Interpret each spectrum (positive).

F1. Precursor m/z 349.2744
strong (>30%): 123.081 [C8H11O+] 349.275 [C22H37O3+ (precursor)]
medium (5-30%): 79.054 [C6H7+] 81.070 [C6H9+] 93.070 [C7H9+] 95.086 [C7H11+] 107.086 [C8H11+] 109.065 [C7H9O+] 109.101 [C8H13+] 119.086 [C9H11+] 133.102 [C10H13+] 179.143 [C12H19O+] 257.117 293.211
-> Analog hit: FA 20:3 | [M+H]+ | delta +42.0106 | +C2H2O. Formula C22H36O3, [M+H]+. The scaffold is a hypothesis. RT = 13.1 min

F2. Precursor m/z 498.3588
strong (>30%): 124.076 [C7H10NO+] 136.076 [C8H10NO+] 222.149 [C13H20NO2+] 480.349 [C31H46NO3+ (loss of H2O)]
medium (5-30%): 70.066 [C4H8N+] 71.050 [C4H7O+] 81.070 [C6H9+] 97.065 [C6H9O+] 98.097 [C6H12N+] 122.060 [C7H8NO+] 140.071 [C7H10NO2+] 176.144 [C12H18N+] 194.154 [C12H20NO+] 204.139 [C13H18NO+]
-> The ion is C31H48NO4+. Estimated probability 0.97. RT = 13.1 min

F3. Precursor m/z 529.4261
strong (>30%): 529.426 [C34H57O4+ (precursor)]
medium (5-30%): 81.070 [C6H9+] 93.070 [C7H9+] 95.086 [C7H11+] 105.070 [C8H9+] 119.086 [C9H11+] 131.086 [C10H11+] 133.101 [C10H13+] 145.102 [C11H13+] 147.117 [C11H15+] 159.117 [C12H15+] 173.133 [C13H17+] 437.343 483.384 [C32H51O3+ (loss of C2H6O)]
-> The ion is C34H57O4+. Estimated probability 0.92. RT = 13.2 min

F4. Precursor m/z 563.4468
strong (>30%): 517.405 [C36H53O2+ (loss of C2H6O)] 563.448 [C38H59O3+ (precursor)]
medium (5-30%): 81.070 [C6H9+] 95.086 [C7H11+] 109.101 [C8H13+] 169.102 [C13H13+] 183.117 [C14H15+] 195.117 [C15H15+] 197.133 [C15H17+] 209.133 [C16H17+] 223.149 [C17H19+] 225.165 [C17H21+] 499.394 [C36H51O+ (loss of C2H8O2)] 545.437 [C38H57O2+ (loss of H2O)]
-> Formula only (level 4): ion C38H59O3+; adduct uncertain. RT = 13.2 min

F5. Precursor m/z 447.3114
strong (>30%): 81.070 [C6H9+] 91.054 [C7H7+] 105.070 [C8H9+] 129.070 [C10H9+] 131.086 [C10H11+] 143.086 [C11H11+] 145.101 [C11H13+] 155.086 [C12H11+] 157.102 [C12H13+] 347.238 [C25H31O+] 365.249 [C25H33O2+ (loss of C2H10O3)] 383.259 [C25H35O3+ (loss of C2H8O2)]
medium (5-30%): 95.086 [C7H11+] 181.102 [C14H13+]
-> The ion is C27H43O5+. Estimated probability 1.00. RT = 13.4 min

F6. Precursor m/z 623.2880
strong (>30%): 623.289 [C36H39N4O6+ (precursor)]
medium (5-30%): 533.256 [C33H33N4O3+ (loss of C3H6O3)] 563.267 [C34H35N4O4+ (loss of C2H4O2)] 593.277 [C35H37N4O5+ (loss of CH2O)]
weak (<5%): 419.225 445.201 446.209 447.220 [C29H27N4O+] 459.218 463.213 476.221 477.230 [C30H29N4O2+] 489.231 605.282
-> Ion C36H39N4O6+, likely [M+H]+ of C36H38N4O6; structure open. Estimated probability 0.93. RT = 13.5 min

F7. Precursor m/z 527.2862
strong (>30%): 79.055 [C6H7+] 81.070 [C6H9+] 93.070 [C7H9+] 95.086 [C7H11+] 97.101 [C7H13+] 105.070 [C8H9+] 107.086 [C8H11+] 119.086 [C9H11+] 121.101 [C9H13+] 133.101 [C10H13+] 135.117 [C10H15+] 147.117 [C11H15+] 259.206 [C18H27O+] 351.254 [C21H35O4+]
-> The ion is C27H43O10+. Estimated probability 0.99. RT = 13.6 min

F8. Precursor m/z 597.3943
strong (>30%): 119.086 [C9H11+] 203.180 [C15H23+] 597.394 [C40H53O4+ (precursor)]
medium (5-30%): 81.070 [C6H9+] 93.070 [C7H9+] 95.086 [C7H11+] 105.070 [C8H9+] 107.086 [C8H11+] 109.101 [C8H13+] 121.101 [C9H13+] 133.101 [C10H13+] 145.102 [C11H13+] 147.117 [C11H15+] 461.270 [C30H37O4+]
-> Best ion formula, uncertain: C40H53O4+. Estimated probability 0.78. RT = 13.6 min

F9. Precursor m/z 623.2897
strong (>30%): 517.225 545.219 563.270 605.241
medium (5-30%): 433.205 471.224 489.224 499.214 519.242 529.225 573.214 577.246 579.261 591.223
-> Unknown. RT = 13.7 min

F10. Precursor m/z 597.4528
strong (>30%): 79.055 [C6H7+] 81.070 [C6H9+] 91.054 [C7H7+] 93.070 [C7H9+] 95.086 [C7H11+] 105.070 [C8H9+] 107.086 [C8H11+] 119.086 [C9H11+] 131.086 [C10H11+] 133.101 [C10H13+] 145.101 [C11H13+] 147.117 [C11H15+] 275.201 [C18H27O2+] 579.445
-> Formula only (level 4): ion C38H61O5+; adduct uncertain. RT = 13.7 min

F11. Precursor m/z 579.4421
strong (>30%): 579.443 [C38H59O4+ (precursor)]
medium (5-30%): 81.070 [C6H9+] 95.086 [C7H11+] 105.070 [C8H9+] 119.086 [C9H11+] 131.086 [C10H11+] 133.101 [C10H13+] 145.101 [C11H13+] 155.086 [C12H11+] 157.102 [C12H13+] 169.102 [C13H13+] 171.117 [C13H15+] 183.117 [C14H15+] 197.133 [C15H17+]
-> The ion is best explained as C38H59O4+. May be an in-source fragment of F10. RT = 13.8 min

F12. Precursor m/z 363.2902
strong (>30%): 123.081 [C8H11O+] 363.290 [C23H39O3+ (precursor)]
medium (5-30%): 81.070 [C6H9+] 93.070 [C7H9+] 95.086 [C7H11+] 107.086 [C8H11+] 109.065 [C7H9O+] 109.101 [C8H13+] 119.086 [C9H11+] 121.101 [C9H13+] 179.143 [C12H19O+] 307.227 331.263
weak (<5%): 137.096 [C9H13O+]
-> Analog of FA 20:3; mass difference +56.0262, +C3H4O. That gives C23H38O3 ([M+H]+). The link is tentative. RT = 14.0 min

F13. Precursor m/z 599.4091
strong (>30%): 81.070 [C6H9+] 93.070 [C7H9+] 95.086 [C7H11+] 105.070 [C8H9+] 107.086 [C8H11+] 109.101 [C8H13+] 119.086 [C9H11+] 121.101 [C9H13+] 131.086 [C10H11+] 133.101 [C10H13+] 145.102 [C11H13+] 157.102 [C12H13+] 221.154 599.400
-> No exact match. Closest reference: Astaxanthin, CC(C=CC=C(C)C=CC1C(C)C(=O)C(=O)CC1(C)C)=CC=CC=C(C)C=CC=C(C)C=CC1C(C)C(=O)C(=O)CC1(C)C ([M+H]+ 597.3938), shifted by +2.0157 (+H2). That gives C40H54O4 ([M+H]+). The scaffold is a hypothesis. RT = 14.2 min

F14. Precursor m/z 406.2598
strong (>30%): 83.049 [C5H7O+] 332.222 [C20H30NO3+ (loss of C3H6O2)] 406.260 [C23H36NO5+ (precursor)]
medium (5-30%): 79.055 [C6H7+] 81.070 [C6H9+] 91.054 [C7H7+] 93.070 [C7H9+] 135.081 [C9H11O+] 175.112 [C12H15O+] 273.186 [C18H25O2+] 314.212 [C20H28NO2+ (loss of C3H8O3)] 319.228 [C20H31O3+ (loss of C3H5NO2)] 360.255 [C22H34NO3+ (loss of CH2O2)] 388.250 [C23H34NO4+ (loss of H2O)]
-> Best ion formula, uncertain: C23H36NO5+. Estimated probability 0.56. RT = 14.2 min

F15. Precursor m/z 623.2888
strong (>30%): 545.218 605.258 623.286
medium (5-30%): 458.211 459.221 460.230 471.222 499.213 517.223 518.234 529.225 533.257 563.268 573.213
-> Not annotated. RT = 14.3 min

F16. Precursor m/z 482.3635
strong (>30%): 124.076 [C7H10NO+] 136.076 [C8H10NO+] 222.149 [C13H20NO2+] 482.358
medium (5-30%): 70.066 [C4H8N+] 97.065 [C6H9O+] 98.097 [C6H12N+] 108.081 [C7H10N+] 122.060 [C7H8NO+] 148.112 [C10H14N+] 176.144 [C12H18N+] 204.139 [C13H18NO+]
weak (<5%): 79.054 [C6H7+] 224.165 [C13H22NO2+]
-> Formula only (level 4): ion C31H48NO3+; adduct uncertain. RT = 14.5 min

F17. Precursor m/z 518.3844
strong (>30%): 100.039 [C4H6NO2+] 224.165 [C13H22NO2+] 242.175 [C13H24NO3+] 270.170 [C14H24NO4+]
medium (5-30%): 72.045 [C3H6NO+] 252.160 [C14H22NO3+]
weak (<5%): 81.070 112.076 114.055 135.117 190.883 206.155 478.982 518.384 [C31H52NO5+ (precursor)]
-> Best ion formula, uncertain: C31H52NO5+. Estimated probability 0.72. RT = 14.5 min

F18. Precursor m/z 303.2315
strong (>30%): 71.050 [C4H7O+] 95.086 [C7H11+] 99.081 [C6H11O+] 119.086 [C9H11+] 157.102 [C12H13+] 159.117 [C12H15+] 165.128 [C11H17O+] 173.133 [C13H17+] 303.232 [C20H31O2+ (precursor)]
medium (5-30%): 93.070 [C7H9+] 107.086 [C8H11+] 111.081 [C7H11O+] 133.101 [C10H13+] 183.117
-> Best ion formula, uncertain: C20H31O2+. Estimated probability 0.78. RT = 14.5 min

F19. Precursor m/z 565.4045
strong (>30%): 81.070 [C6H9+] 93.070 [C7H9+] 105.070 [C8H9+] 107.086 [C8H11+] 119.086 [C9H11+] 121.101 [C9H13+] 133.101 [C10H13+] 135.117 [C10H15+] 145.101 [C11H13+] 187.149 [C14H19+] 309.279 [C20H37O2+] 310.282 565.405 [C40H53O2+ (precursor)]
medium (5-30%): 95.086 [C7H11+]
-> Ion C40H53O2+, likely [M+H]+ of C40H52O2; structure open. Likely class: Prenol lipids. Estimated probability 0.92. RT = 14.5 min.
Candidates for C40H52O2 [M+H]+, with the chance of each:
CC(C#CC1=C(C)CC(O)CC1(C)C)=CC=CC(C)=CC=CC=C(C)C=CC=C(C)C#CC1C(C)=CC(O)CC1(C)C 16%
other 84%

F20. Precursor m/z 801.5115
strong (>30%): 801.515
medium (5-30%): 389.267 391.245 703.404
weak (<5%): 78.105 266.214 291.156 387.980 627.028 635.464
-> Unassigned. RT = 14.7 min

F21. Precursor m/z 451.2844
strong (>30%): 119.086 [C9H11+] 451.285 [C29H39O4+ (precursor)]
medium (5-30%): 93.070 [C7H9+] 105.070 [C8H9+] 107.086 [C8H11+] 109.065 [C7H9O+] 123.081 [C8H11O+] 135.081 [C9H11O+] 145.101 [C11H13+] 151.076 [C9H11O2+] 157.102 [C12H13+] 171.117 [C13H15+] 217.124 [C14H17O2+] 312.208 [C21H28O2+•]
-> Best ion formula, uncertain: C29H39O4+. Estimated probability 0.78. RT = 14.8 min

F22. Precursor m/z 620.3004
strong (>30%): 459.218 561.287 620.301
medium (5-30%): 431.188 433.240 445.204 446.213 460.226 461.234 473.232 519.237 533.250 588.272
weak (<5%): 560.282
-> No confident match or formula. RT = 15.4 min

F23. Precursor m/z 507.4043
strong (>30%): 81.070 [C6H9+] 83.086 [C6H11+] 93.070 [C7H9+] 95.086 [C7H11+] 107.086 [C8H11+] 507.405 [C31H55O5+ (precursor)]
medium (5-30%): 71.086 [C5H11+] 79.054 [C6H7+] 85.101 [C6H13+] 97.101 [C7H13+] 109.102 [C8H13+] 133.101 [C10H13+] 149.133 [C11H17+] 447.347 [C28H47O4+ (loss of C3H8O)]
-> The ion is C31H55O5+. Estimated probability 0.91. RT = 15.5 min

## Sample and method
Source given for the study: Solanum lycopersicum
Instrument: Q Exactive
Method: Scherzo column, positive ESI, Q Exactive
Material: soil
Extract: methanol-water (1:1)
Study: Tomato Endophyte Positive Mode
